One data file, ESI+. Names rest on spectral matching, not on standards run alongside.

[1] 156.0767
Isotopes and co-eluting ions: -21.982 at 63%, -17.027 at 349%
> 110.071 [100%] <C5H8N3+ loss of CH2O2>
> 156.078 [32%] <C6H10N3O2+ (precursor)>
> 95.061 [18%] <C5H7N2+ loss of CH3NO2>
> 97.108 [13%]
> 127.078 [13%]
> 85.962 [12%]
> 133.007 [11%]
> 95.127 [10%]
Annotation: Composition C6H10N3O2+; not identified further. Possibly formed in the source. RT = 5.2 min CE 35.

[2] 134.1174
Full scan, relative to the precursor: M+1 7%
> 98.097 [100%] <C6H12N+ loss of 2 H2O>
> 134.117 [70%] <C6H16NO2+ (precursor)>
> 116.107 [39%] <C6H14NO+ loss of H2O>
> 70.066 [3%] <C4H8N+ loss of C2H8O2>
> 81.070 [2%] <C6H9+ loss of 2 H2O + NH3>
> 58.066 [2%] <C3H8N+ loss of C3H8O2>
> 98.123 [2%]
Annotation: Diisopropanolamine, C6H15NO2, [M+H]+, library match (level 2). SMILES CC(O)CNCC(C)O. RT = 5.2 min CE 35.

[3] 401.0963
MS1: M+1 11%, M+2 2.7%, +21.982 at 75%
> 119.070 [100%] <C5H11O3+>
> 101.060 [59%] <C5H9O2+>
> 201.052 [58%] <C5H14O6P+>
> 71.050 [31%] <C4H7O+>
> 137.081 [23%] <C5H13O4+>
> 83.050 [18%] <C5H7O+>
> 89.060 [8%] <C4H9O2+>
> 82.990 [7%] <H4O3P+>
> 165.031 [6%] <C5H10O4P+>
Annotation: Composition C10H27O12P2+; not identified further. RT = 5.3 min CE 35.

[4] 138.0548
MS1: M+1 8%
> 138.055 [100%] <C7H8NO2+ (precursor)>
> 94.065 [1%] <C6H8N+ loss of CO2>
> 110.060 [1%] <C6H8NO+ loss of CO>
> 120.045 [1%] <C7H6NO+ loss of H2O>
> 93.058 [1%] <C6H7N+•>
Annotation: Composition C7H8NO2+; not identified further. Possibly formed in the source. RT = 5.4 min CE 35.

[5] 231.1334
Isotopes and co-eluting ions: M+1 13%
> 116.071 [100%] <C5H10NO2+>
> 70.066 [17%] <C4H8N+>
Annotation: Composition C10H19N2O4+; not identified further. Likely class: Carboxylic acids and derivatives. RT = 5.9 min CE 35.

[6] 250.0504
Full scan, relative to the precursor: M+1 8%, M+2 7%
> 160.967 [100%] <C3H6KO3S+ loss of C4H11NO>
> 250.051 [51%] <C7H17KNO4S+ (precursor)>
> 81.071 [9%]
> 78.870 [7%]
Annotation: Composition C7H17KNO4S+; not identified further. Another ion of the same compound would help confirm this. RT = 5.9 min CE 35.

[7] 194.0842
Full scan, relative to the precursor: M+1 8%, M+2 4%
> 194.084 [100%] <C7H16NO3S+ (precursor)>
> 72.081 [52%] <C4H10N+>
> 123.011 [28%] <C3H7O3S+ loss of C4H9N>
> 147.080 [15%]
> 135.044 [8%]
> 70.066 [7%] <C4H8N+>
> 141.022 [6%]
> 102.055 [4%] <C4H8NO2+ loss of C3H8OS>
> 71.074 [3%]
> 148.096 [3%] <C6H14NO3+ loss of CH2S>
Annotation: Best ion formula, uncertain: C7H16NO3S+. RT = 5.9 min CE 35.

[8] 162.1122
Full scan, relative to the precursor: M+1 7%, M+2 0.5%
> 162.112 [100%] <C7H16NO3+ (precursor)>
> 103.039 [18%] <C4H7O3+ loss of C3H9N>
> 60.082 [8%] <C3H10N+>
> 102.092 [5%] <C5H12NO+ loss of C2H4O2>
> 85.029 [3%] <C4H5O2+ loss of C3H11NO>
> 58.066 [1%]
Annotation: Composition C7H16NO3+; not identified further. RT = 6.0 min CE 35.

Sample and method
Organism or sample type: Mus musculus
Acquired on: Thermo Q Exactive Orbitrap
Preparation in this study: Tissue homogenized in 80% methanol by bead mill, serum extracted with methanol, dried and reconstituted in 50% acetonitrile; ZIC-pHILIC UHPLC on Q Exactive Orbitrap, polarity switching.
Sample: time: embryonic day 12; material: fetal heart; genotype: Akita diabetic dam; treatment: 13C-glucose infusion of dam for 3 hours; health: diabetic pregnancy (hyperglycemic)
Title: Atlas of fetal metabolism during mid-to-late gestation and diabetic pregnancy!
